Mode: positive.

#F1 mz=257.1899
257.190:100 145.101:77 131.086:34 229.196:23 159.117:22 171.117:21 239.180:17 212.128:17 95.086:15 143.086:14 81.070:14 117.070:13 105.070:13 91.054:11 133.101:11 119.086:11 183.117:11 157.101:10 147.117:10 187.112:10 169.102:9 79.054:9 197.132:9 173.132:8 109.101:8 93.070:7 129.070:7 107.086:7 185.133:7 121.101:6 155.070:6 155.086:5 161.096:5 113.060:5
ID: Composition C18H25O+; not identified further. It comes off at 13.1 min.
Peak assignments: 257.190: C18H25O+ (precursor); 239.180: C18H23+ (H2O lost); 229.196: C17H25+ (CO lost); 187.112: C13H15O+ (C5H10 lost); 185.133: C14H17+ (C4H8O lost); 183.117: C14H15+ (C4H10O lost); 173.132: C13H17+ (C5H8O lost); 171.117: C13H15+ (C5H10O lost); 169.102: C13H13+ (C5H12O lost); 161.096: C11H13O+ (C7H12 lost); 159.117: C12H15+ (C6H10O lost); 157.101: C12H13+ (C6H12O lost); 155.086: C12H11+ (C6H14O lost); 147.117: C11H15+ (C7H10O lost); 145.101: C11H13+ (C7H12O lost); 143.086: C11H11+ (C7H14O lost); 133.101: C10H13+ (C8H12O lost); 131.086: C10H11+ (C8H14O lost); 129.070: C10H9+ (C8H16O lost); 121.101: C9H13+ (C9H12O lost); 119.086: C9H11+ (C9H14O lost); 117.070: C9H9+ (C9H16O lost); 109.101: C8H13+ (C10H12O lost); 107.086: C8H11+ (C10H14O lost); 105.070: C8H9+ (C10H16O lost); 95.086: C7H11+ (C11H14O lost); 93.070: C7H9+ (C11H16O lost); 91.054: C7H7+ (C11H18O lost); 81.070: C6H9+ (C12H16O lost); 79.054: C6H7+ (C12H18O lost)

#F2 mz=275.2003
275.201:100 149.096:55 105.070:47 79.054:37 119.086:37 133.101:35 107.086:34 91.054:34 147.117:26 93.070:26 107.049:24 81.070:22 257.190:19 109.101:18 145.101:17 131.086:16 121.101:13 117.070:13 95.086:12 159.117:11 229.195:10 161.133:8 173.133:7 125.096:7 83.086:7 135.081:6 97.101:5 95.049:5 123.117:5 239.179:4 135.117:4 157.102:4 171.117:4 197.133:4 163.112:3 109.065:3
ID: Composition C18H27O2+; not identified further. Class: Fatty Acyls. It comes off at 13.1 min.
Peak assignments: 275.201: C18H27O2+ (precursor); 257.190: C18H25O+ (H2O lost); 239.179: C18H23+ (2 H2O lost); 229.195: C17H25+ (CH2O2 lost); 197.133: C15H17+ (C3H10O2 lost); 173.133: C13H17+ (C5H10O2 lost); 171.117: C13H15+ (C5H12O2 lost); 163.112: C11H15O+ (C7H12O lost); 161.133: C12H17+ (C6H10O2 lost); 159.117: C12H15+ (C6H12O2 lost); 157.102: C12H13+ (C6H14O2 lost); 149.096: C10H13O+ (C8H14O lost); 147.117: C11H15+ (C7H12O2 lost); 145.101: C11H13+ (C7H14O2 lost); 135.117: C10H15+ (C8H12O2 lost); 135.081: C9H11O+ (C9H16O lost); 133.101: C10H13+ (C8H14O2 lost); 131.086: C10H11+ (C8H16O2 lost); 125.096: C8H13O+ (C10H14O lost); 123.117: C9H15+ (C9H12O2 lost); 121.101: C9H13+ (C9H14O2 lost); 119.086: C9H11+ (C9H16O2 lost); 117.070: C9H9+ (C9H18O2 lost); 109.101: C8H13+ (C10H14O2 lost); 109.065: C7H9O+ (C11H18O lost); 107.086: C8H11+ (C10H16O2 lost); 107.049: C7H7O+ (C11H20O lost); 105.070: C8H9+ (C10H18O2 lost); 97.101: C7H13+ (C11H14O2 lost); 95.086: C7H11+ (C11H16O2 lost); 95.049: C6H7O+ (C12H20O lost); 93.070: C7H9+ (C11H18O2 lost); 91.054: C7H7+ (C11H20O2 lost); 83.086: C6H11+ (C12H16O2 lost); 81.070: C6H9+ (C12H18O2 lost); 79.054: C6H7+ (C12H20O2 lost)

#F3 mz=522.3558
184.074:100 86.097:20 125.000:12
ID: Composition C26H53NO7P+; not identified further. Class: Glycerophospholipids. It comes off at 12.9 min.
Peak assignments: 184.074: C5H15NO4P+; 125.000: C2H6O4P+; 86.097: C5H12N+

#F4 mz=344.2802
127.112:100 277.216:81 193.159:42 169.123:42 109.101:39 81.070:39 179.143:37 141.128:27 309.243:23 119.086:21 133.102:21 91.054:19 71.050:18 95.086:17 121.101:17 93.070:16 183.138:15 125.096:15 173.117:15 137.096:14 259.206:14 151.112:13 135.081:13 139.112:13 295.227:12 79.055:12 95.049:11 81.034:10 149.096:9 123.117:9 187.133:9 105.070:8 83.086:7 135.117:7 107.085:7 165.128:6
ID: C19H38NO4+; most likely C19H34O4 as [M+NH4]+. No structure assigned. It comes off at 13.1 min.
Peak assignments: 309.243: C19H33O3+ (H2O + NH3 lost); 295.227: C18H31O3+ (CH7NO lost); 277.216: C18H29O2+ (CH9NO2 lost); 259.206: C18H27O+ (CH11NO3 lost); 187.133: C10H19O3+ (C9H19NO lost); 183.138: C11H19O2+ (C8H19NO2 lost); 179.143: C12H19O+ (C7H19NO3 lost); 173.117: C9H17O3+ (C10H21NO lost); 169.123: C10H17O2+ (C9H21NO2 lost); 165.128: C11H17O+ (C8H21NO3 lost); 151.112: C10H15O+ (C9H23NO3 lost); 149.096: C10H13O+ (C9H25NO3 lost); 141.128: C9H17O+; 139.112: C9H15O+; 137.096: C9H13O+; 135.117: C10H15+; 135.081: C9H11O+; 133.102: C10H13+; 127.112: C8H15O+; 125.096: C8H13O+; 123.117: C9H15+; 121.101: C9H13+; 119.086: C9H11+; 109.101: C8H13+; 107.085: C8H11+; 105.070: C8H9+; 95.086: C7H11+; 95.049: C6H7O+; 93.070: C7H9+; 91.054: C7H7+; 83.086: C6H11+; 81.070: C6H9+; 81.034: C5H5O+; 79.055: C6H7+; 71.050: C4H7O+

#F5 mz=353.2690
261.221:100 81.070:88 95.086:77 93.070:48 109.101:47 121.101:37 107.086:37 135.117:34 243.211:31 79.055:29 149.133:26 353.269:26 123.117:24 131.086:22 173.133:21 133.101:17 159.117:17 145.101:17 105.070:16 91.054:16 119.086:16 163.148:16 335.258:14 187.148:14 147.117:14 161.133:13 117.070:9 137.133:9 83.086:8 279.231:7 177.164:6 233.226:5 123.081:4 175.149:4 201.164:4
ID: Composition C21H37O4+; not identified further. Class: Fatty Acyls. It comes off at 12.9 min.
Peak assignments: 353.269: C21H37O4+ (precursor); 335.258: C21H35O3+ (H2O lost); 261.221: C18H29O+ (C3H8O3 lost); 243.211: C18H27+ (C3H10O4 lost); 233.226: C17H29+ (C4H8O4 lost); 187.148: C14H19+ (C7H18O4 lost); 177.164: C13H21+ (C8H16O4 lost); 175.149: C13H19+ (C8H18O4 lost); 173.133: C13H17+ (C8H20O4 lost); 163.148: C12H19+ (C9H18O4 lost); 161.133: C12H17+ (C9H20O4 lost); 159.117: C12H15+ (C9H22O4 lost); 149.133: C11H17+; 147.117: C11H15+; 145.101: C11H13+; 137.133: C10H17+; 135.117: C10H15+; 133.101: C10H13+; 131.086: C10H11+; 123.117: C9H15+; 123.081: C8H11O+; 121.101: C9H13+; 119.086: C9H11+; 117.070: C9H9+; 109.101: C8H13+; 107.086: C8H11+; 105.070: C8H9+; 95.086: C7H11+; 93.070: C7H9+; 91.054: C7H7+; 83.086: C6H11+; 81.070: C6H9+; 79.055: C6H7+

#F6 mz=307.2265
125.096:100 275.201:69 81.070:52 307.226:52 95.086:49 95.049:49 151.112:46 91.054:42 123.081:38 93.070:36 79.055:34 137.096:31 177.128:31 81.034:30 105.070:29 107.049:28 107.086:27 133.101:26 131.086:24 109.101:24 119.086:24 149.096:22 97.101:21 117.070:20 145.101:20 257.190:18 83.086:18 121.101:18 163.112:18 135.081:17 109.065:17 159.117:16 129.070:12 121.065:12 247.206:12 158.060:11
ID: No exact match. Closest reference: FA 18:3;O2 ([M+H-H2O]+ 293.2111), shifted by +14.0157 (+CH2). Ion formula C19H31O3+. The scaffold is a hypothesis. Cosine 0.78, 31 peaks. It comes off at 13.0 min.
Peak assignments: 307.226: C19H31O3+ (precursor); 275.201: C18H27O2+ (CH4O lost); 177.128: C12H17O+ (C7H14O2 lost); 163.112: C11H15O+ (C8H16O2 lost); 159.117: C12H15+ (C7H16O3 lost); 151.112: C10H15O+ (C9H16O2 lost); 149.096: C10H13O+ (C9H18O2 lost); 145.101: C11H13+ (C8H18O3 lost); 137.096: C9H13O+ (C10H18O2 lost); 135.081: C9H11O+ (C10H20O2 lost); 133.101: C10H13+ (C9H18O3 lost); 131.086: C10H11+ (C9H20O3 lost); 125.096: C8H13O+ (C11H18O2 lost); 123.081: C8H11O+ (C11H20O2 lost); 121.101: C9H13+ (C10H18O3 lost); 121.065: C8H9O+ (C11H22O2 lost); 119.086: C9H11+ (C10H20O3 lost); 117.070: C9H9+ (C10H22O3 lost); 109.101: C8H13+ (C11H18O3 lost); 109.065: C7H9O+ (C12H22O2 lost); 107.086: C8H11+; 107.049: C7H7O+; 105.070: C8H9+; 97.101: C7H13+; 95.086: C7H11+; 95.049: C6H7O+; 93.070: C7H9+; 91.054: C7H7+; 83.086: C6H11+; 81.070: C6H9+; 81.034: C5H5O+; 79.055: C6H7+

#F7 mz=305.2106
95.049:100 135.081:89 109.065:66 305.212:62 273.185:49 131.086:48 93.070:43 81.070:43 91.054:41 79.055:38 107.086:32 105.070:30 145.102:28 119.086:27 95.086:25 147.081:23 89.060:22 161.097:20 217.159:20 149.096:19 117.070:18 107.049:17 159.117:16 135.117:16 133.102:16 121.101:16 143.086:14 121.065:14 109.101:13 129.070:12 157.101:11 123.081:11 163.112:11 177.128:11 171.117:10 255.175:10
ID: Composition C19H29O3+; not identified further. It comes off at 13.0 min.
Possible structures for C19H28O3 [M+H]+ (probability): 0.10 CCC#CCC1C(=O)C=CC1CCCCCCCC(=O)OC; 0.04 methyl 12-hexa-1,3-dienoxydodeca-6,9,11-trienoate, CCC=CC=COC=CC=CCC=CCCCCC(=O)OC; 0.86 something else
Peak assignments: 305.212: C19H29O3+ (precursor); 273.185: C18H25O2+ (CH4O lost); 255.175: C18H23O+ (CH6O2 lost); 217.159: C15H21O+ (C4H8O2 lost); 177.128: C12H17O+ (C7H12O2 lost); 171.117: C13H15+ (C6H14O3 lost); 163.112: C11H15O+ (C8H14O2 lost); 161.097: C11H13O+ (C8H16O2 lost); 159.117: C12H15+ (C7H14O3 lost); 157.101: C12H13+ (C7H16O3 lost); 149.096: C10H13O+ (C9H16O2 lost); 147.081: C10H11O+ (C9H18O2 lost); 145.102: C11H13+ (C8H16O3 lost); 143.086: C11H11+ (C8H18O3 lost); 135.117: C10H15+ (C9H14O3 lost); 135.081: C9H11O+ (C10H18O2 lost); 133.102: C10H13+ (C9H16O3 lost); 131.086: C10H11+ (C9H18O3 lost); 129.070: C10H9+ (C9H20O3 lost); 123.081: C8H11O+ (C11H18O2 lost); 121.101: C9H13+ (C10H16O3 lost); 121.065: C8H9O+ (C11H20O2 lost); 119.086: C9H11+ (C10H18O3 lost); 117.070: C9H9+ (C10H20O3 lost); 109.101: C8H13+ (C11H16O3 lost); 109.065: C7H9O+ (C12H20O2 lost); 107.086: C8H11+ (C11H18O3 lost); 107.049: C7H7O+ (C12H22O2 lost); 105.070: C8H9+; 95.086: C7H11+; 95.049: C6H7O+; 93.070: C7H9+; 91.054: C7H7+; 81.070: C6H9+; 79.055: C6H7+

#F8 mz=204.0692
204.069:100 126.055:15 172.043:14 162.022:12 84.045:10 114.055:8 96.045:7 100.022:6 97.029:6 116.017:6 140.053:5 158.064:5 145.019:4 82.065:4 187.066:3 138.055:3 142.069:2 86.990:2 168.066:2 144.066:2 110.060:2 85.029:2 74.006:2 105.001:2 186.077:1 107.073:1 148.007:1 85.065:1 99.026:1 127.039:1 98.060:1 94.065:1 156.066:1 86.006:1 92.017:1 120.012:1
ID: Composition C8H14NO3S+; not identified further. It comes off at 13.1 min.
Peak assignments: 204.069: C8H14NO3S+ (precursor); 172.043: C7H10NO2S+ (CH4O lost); 168.066: C8H10NO3+ (H4S lost); 162.022: C5H8NO3S+ (C3H6 lost); 158.064: C7H12NOS+ (CH2O2 lost); 156.066: C7H10NO3+ (CH4S lost); 148.007: C4H6NO3S+ (C4H8 lost); 144.066: C6H10NO3+ (C2H4S lost); 142.069: C7H12NS+ (CH2O3 lost); 140.053: C7H10NS+ (CH2O2 + H2O lost); 138.055: C7H8NO2+ (CH6OS lost); 127.039: C6H7O3+ (C2H7NS lost); 126.055: C6H8NO2+ (C2H6OS lost); 120.012: C3H6NO2S+ (C5H8O lost); 116.017: C4H6NOS+ (C4H8O2 lost); 114.055: C5H8NO2+ (C3H6OS lost); 110.060: C6H8NO+ (C2H6O2S lost); 107.073: C7H9N+•; 105.001: C3H5O2S+ (C5H9NO lost); 100.022: C4H6NS+ (C4H8O3 lost); 99.026: C5H7S+ (C3H7NO3 lost); 98.060: C5H8NO+ (C3H6O2S lost); 97.029: C5H5O2+ (C3H9NOS lost); 96.045: C5H6NO+ (C3H8O2S lost); 94.065: C6H8N+ (C2H6O3S lost); 92.017: C2H6NOS+ (C6H8O2 lost); 86.990: C3H3OS+ (C5H11NO2 lost); 86.006: C3H4NS+ (C5H10O3 lost); 85.065: C5H9O+ (C3H5NO2S lost); 85.029: C4H5O2+ (C4H9NOS lost); 84.045: C4H6NO+ (C4H8O2S lost); 82.065: C5H8N+ (C3H6O3S lost); 74.006: C2H4NS+ (C6H10O3 lost)

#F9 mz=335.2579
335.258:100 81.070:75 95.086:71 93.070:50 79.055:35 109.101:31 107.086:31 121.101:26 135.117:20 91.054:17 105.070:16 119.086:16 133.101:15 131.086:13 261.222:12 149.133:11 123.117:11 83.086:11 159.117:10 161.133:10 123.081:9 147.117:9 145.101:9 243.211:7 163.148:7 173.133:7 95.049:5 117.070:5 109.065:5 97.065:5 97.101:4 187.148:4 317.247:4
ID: Composition C21H35O3+; not identified further. It comes off at 12.9 min.
Peak assignments: 335.258: C21H35O3+ (precursor); 317.247: C21H33O2+ (H2O lost); 261.222: C18H29O+ (C3H6O2 lost); 243.211: C18H27+ (C3H8O3 lost); 187.148: C14H19+ (C7H16O3 lost); 173.133: C13H17+ (C8H18O3 lost); 163.148: C12H19+ (C9H16O3 lost); 161.133: C12H17+ (C9H18O3 lost); 159.117: C12H15+ (C9H20O3 lost); 149.133: C11H17+ (C10H18O3 lost); 147.117: C11H15+ (C10H20O3 lost); 145.101: C11H13+ (C10H22O3 lost); 135.117: C10H15+; 133.101: C10H13+; 131.086: C10H11+; 123.117: C9H15+; 123.081: C8H11O+; 121.101: C9H13+; 119.086: C9H11+; 117.070: C9H9+; 109.101: C8H13+; 109.065: C7H9O+; 107.086: C8H11+; 105.070: C8H9+; 97.101: C7H13+; 97.065: C6H9O+; 95.086: C7H11+; 95.049: C6H7O+; 93.070: C7H9+; 91.054: C7H7+; 83.086: C6H11+; 81.070: C6H9+; 79.055: C6H7+

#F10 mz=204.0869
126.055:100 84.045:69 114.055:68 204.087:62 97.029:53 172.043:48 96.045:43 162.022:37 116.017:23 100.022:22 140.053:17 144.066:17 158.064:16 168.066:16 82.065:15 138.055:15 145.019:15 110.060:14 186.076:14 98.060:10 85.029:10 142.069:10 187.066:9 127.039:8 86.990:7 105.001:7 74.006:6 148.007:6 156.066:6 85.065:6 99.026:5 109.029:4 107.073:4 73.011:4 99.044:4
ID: Composition C8H14NO5+; not identified further. It comes off at 12.9 min.
Possible structures (probability): 0.20 CC1=NC2C(O1)OC(CO)C(O)C2O as [M+H]+; 0.05 N-acetylglucosamine, CC(=O)NC1C(O)OC(CO)C(O)C1O as [M+H-H2O]+; 0.75 something else
Peak assignments: 204.087: C8H14NO5+ (precursor); 186.076: C8H12NO4+ (H2O lost); 168.066: C8H10NO3+ (2 H2O lost); 156.066: C7H10NO3+ (CH4O2 lost); 144.066: C6H10NO3+ (C2H4O2 lost); 138.055: C7H8NO2+ (CH6O3 lost); 127.039: C6H7O3+ (C2H7NO2 lost); 126.055: C6H8NO2+ (C2H6O3 lost); 114.055: C5H8NO2+ (C3H6O3 lost); 110.060: C6H8NO+ (C2H6O4 lost); 109.029: C6H5O2+ (C2H9NO3 lost); 99.044: C5H7O2+ (C3H7NO3 lost); 98.060: C5H8NO+ (C3H6O4 lost); 97.029: C5H5O2+ (C3H9NO3 lost); 96.045: C5H6NO+ (C3H8O4 lost); 85.065: C5H9O+ (C3H5NO4 lost); 85.029: C4H5O2+ (C4H9NO3 lost); 84.045: C4H6NO+ (C4H8O4 lost); 82.065: C5H8N+ (C3H6O5 lost)

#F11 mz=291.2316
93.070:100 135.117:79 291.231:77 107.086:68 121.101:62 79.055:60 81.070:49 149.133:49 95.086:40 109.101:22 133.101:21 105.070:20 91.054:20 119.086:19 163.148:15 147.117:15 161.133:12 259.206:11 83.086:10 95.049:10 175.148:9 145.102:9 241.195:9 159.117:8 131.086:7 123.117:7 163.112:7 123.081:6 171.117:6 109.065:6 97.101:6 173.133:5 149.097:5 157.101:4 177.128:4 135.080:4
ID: Composition C19H31O2+; not identified further. Class: Fatty Acyls. It comes off at 13.0 min.
Peak assignments: 291.231: C19H31O2+ (precursor); 259.206: C18H27O+ (CH4O lost); 241.195: C18H25+ (CH6O2 lost); 177.128: C12H17O+ (C7H14O lost); 175.148: C13H19+ (C6H12O2 lost); 173.133: C13H17+ (C6H14O2 lost); 163.148: C12H19+ (C7H12O2 lost); 163.112: C11H15O+ (C8H16O lost); 161.133: C12H17+ (C7H14O2 lost); 159.117: C12H15+ (C7H16O2 lost); 157.101: C12H13+ (C7H18O2 lost); 149.133: C11H17+ (C8H14O2 lost); 149.097: C10H13O+ (C9H18O lost); 147.117: C11H15+ (C8H16O2 lost); 145.102: C11H13+ (C8H18O2 lost); 135.117: C10H15+ (C9H16O2 lost); 135.080: C9H11O+ (C10H20O lost); 133.101: C10H13+ (C9H18O2 lost); 131.086: C10H11+ (C9H20O2 lost); 123.117: C9H15+ (C10H16O2 lost); 123.081: C8H11O+ (C11H20O lost); 121.101: C9H13+ (C10H18O2 lost); 119.086: C9H11+ (C10H20O2 lost); 109.101: C8H13+ (C11H18O2 lost); 109.065: C7H9O+ (C12H22O lost); 107.086: C8H11+ (C11H20O2 lost); 105.070: C8H9+ (C11H22O2 lost); 97.101: C7H13+ (C12H18O2 lost); 95.086: C7H11+ (C12H20O2 lost); 95.049: C6H7O+ (C13H24O lost); 93.070: C7H9+ (C12H22O2 lost); 91.054: C7H7+; 83.086: C6H11+; 81.070: C6H9+; 79.055: C6H7+

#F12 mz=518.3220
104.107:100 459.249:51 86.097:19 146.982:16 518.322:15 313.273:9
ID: C24H50NO7P, seen as [M+Na]+: LPC 16:0. It comes off at 12.9 min.
Peak assignments: 518.322: C24H50NNaO7P+ (precursor); 459.249: C21H41NaO7P+ (C3H9N lost); 313.273: C19H37O3+; 146.982: C2H5NaO4P+; 104.107: C5H14NO+; 86.097: C5H12N+

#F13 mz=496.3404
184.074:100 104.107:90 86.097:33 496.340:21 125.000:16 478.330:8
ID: lysophosphatidylcholine; LPC 16:0; C24H50NO7P; [M+H]+. It comes off at 13.0 min.
Peak assignments: 496.340: C24H51NO7P+ (precursor); 478.330: C24H49NO6P+ (H2O lost); 184.074: C5H15NO4P+; 125.000: C2H6O4P+; 104.107: C5H14NO+; 86.097: C5H12N+

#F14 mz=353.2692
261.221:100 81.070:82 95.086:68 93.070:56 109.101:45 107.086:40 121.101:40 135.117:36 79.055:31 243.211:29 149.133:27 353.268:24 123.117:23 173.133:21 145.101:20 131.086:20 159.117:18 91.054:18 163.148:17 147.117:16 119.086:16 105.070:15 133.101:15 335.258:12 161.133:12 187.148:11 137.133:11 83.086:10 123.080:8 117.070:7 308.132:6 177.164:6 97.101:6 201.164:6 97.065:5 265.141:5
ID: Composition C21H37O4+; not identified further. Class: Fatty Acyls. It comes off at 13.1 min.
Peak assignments: 353.268: C21H37O4+ (precursor); 335.258: C21H35O3+ (H2O lost); 261.221: C18H29O+ (C3H8O3 lost); 243.211: C18H27+ (C3H10O4 lost); 187.148: C14H19+ (C7H18O4 lost); 177.164: C13H21+ (C8H16O4 lost); 173.133: C13H17+ (C8H20O4 lost); 163.148: C12H19+ (C9H18O4 lost); 161.133: C12H17+ (C9H20O4 lost); 159.117: C12H15+ (C9H22O4 lost); 149.133: C11H17+; 147.117: C11H15+; 145.101: C11H13+; 137.133: C10H17+; 135.117: C10H15+; 133.101: C10H13+; 131.086: C10H11+; 123.117: C9H15+; 123.080: C8H11O+; 121.101: C9H13+; 119.086: C9H11+; 117.070: C9H9+; 109.101: C8H13+; 107.086: C8H11+; 105.070: C8H9+; 97.101: C7H13+; 97.065: C6H9O+; 95.086: C7H11+; 93.070: C7H9+; 91.054: C7H7+; 83.086: C6H11+; 81.070: C6H9+; 79.055: C6H7+

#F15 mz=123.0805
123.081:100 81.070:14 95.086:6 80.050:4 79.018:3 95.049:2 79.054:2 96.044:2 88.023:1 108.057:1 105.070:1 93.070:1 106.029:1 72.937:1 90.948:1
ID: C8H11O+; most likely C8H10O as [M+H]+. No structure assigned. It comes off at 13.1 min.
Possible structures for C8H10O [M+H]+ (probability): 0.06 4-Ethylphenol, CCc1ccc(O)cc1; 0.05 1-Phenylethanol, CC(O)c1ccccc1; 0.04 2-Methylbenzyl alcohol, Cc1ccccc1CO; 0.03 2,6-Xylenol, Cc1cccc(C)c1O; 0.82 something else
Peak assignments: 123.081: C8H11O+ (precursor); 105.070: C8H9+ (H2O lost); 95.086: C7H11+ (CO lost); 95.049: C6H7O+ (C2H4 lost); 93.070: C7H9+ (CH2O lost); 81.070: C6H9+ (C2H2O lost); 79.054: C6H7+ (C2H4O lost); 79.018: C5H3O+ (C3H8 lost)

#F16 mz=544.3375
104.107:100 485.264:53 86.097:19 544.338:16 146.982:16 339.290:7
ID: LPC 18:1, C26H52NO7P, [M+Na]+ (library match). Belongs to lysophosphatidylcholine. It comes off at 13.1 min.
Peak assignments: 544.338: C26H52NNaO7P+ (precursor); 485.264: C23H43NaO7P+ (C3H9N lost); 339.290: C21H39O3+; 146.982: C2H5NaO4P+; 104.107: C5H14NO+; 86.097: C5H12N+

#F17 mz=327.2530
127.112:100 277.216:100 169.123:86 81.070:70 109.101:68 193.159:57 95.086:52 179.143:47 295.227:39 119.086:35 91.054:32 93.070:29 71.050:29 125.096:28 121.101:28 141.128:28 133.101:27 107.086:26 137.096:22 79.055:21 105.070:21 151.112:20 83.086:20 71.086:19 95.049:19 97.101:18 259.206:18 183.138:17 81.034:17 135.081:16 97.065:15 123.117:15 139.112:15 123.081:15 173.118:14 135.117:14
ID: C19H35O4+; most likely C19H34O4 as [M+H]+. No structure assigned. It comes off at 13.1 min.
Peak assignments: 295.227: C18H31O3+ (CH4O lost); 277.216: C18H29O2+ (CH6O2 lost); 259.206: C18H27O+ (CH8O3 lost); 193.159: C13H21O+ (C6H14O3 lost); 183.138: C11H19O2+ (C8H16O2 lost); 179.143: C12H19O+ (C7H16O3 lost); 173.118: C9H17O3+ (C10H18O lost); 169.123: C10H17O2+ (C9H18O2 lost); 151.112: C10H15O+ (C9H20O3 lost); 141.128: C9H17O+ (C10H18O3 lost); 139.112: C9H15O+ (C10H20O3 lost); 137.096: C9H13O+ (C10H22O3 lost); 135.117: C10H15+ (C9H20O4 lost); 135.081: C9H11O+ (C10H24O3 lost); 133.101: C10H13+ (C9H22O4 lost); 127.112: C8H15O+; 125.096: C8H13O+; 123.117: C9H15+; 123.081: C8H11O+; 121.101: C9H13+; 119.086: C9H11+; 109.101: C8H13+; 107.086: C8H11+; 105.070: C8H9+; 97.101: C7H13+; 97.065: C6H9O+; 95.086: C7H11+; 95.049: C6H7O+; 93.070: C7H9+; 91.054: C7H7+; 83.086: C6H11+; 81.070: C6H9+; 81.034: C5H5O+; 79.055: C6H7+; 71.086: C5H11+; 71.050: C4H7O+

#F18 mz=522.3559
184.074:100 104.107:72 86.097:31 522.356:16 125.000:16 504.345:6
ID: Level 3: LPC 18:1 | C26H52NO7P | [M+H]+. It comes off at 13.0 min.
Peak assignments: 522.356: C26H53NO7P+ (precursor); 504.345: C26H51NO6P+ (H2O lost); 184.074: C5H15NO4P+; 125.000: C2H6O4P+; 104.107: C5H14NO+; 86.097: C5H12N+

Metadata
Source: Solanum lycopersicum
Instrument: Q Exactive
Study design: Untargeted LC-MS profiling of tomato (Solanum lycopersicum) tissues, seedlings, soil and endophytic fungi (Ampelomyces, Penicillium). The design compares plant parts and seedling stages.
This injection: material: Endocarp; method: Scherzo column, positive ESI, Q Exactive; extract: methanol-water (1:1)
Study: Tomato Endophyte Positive Mode
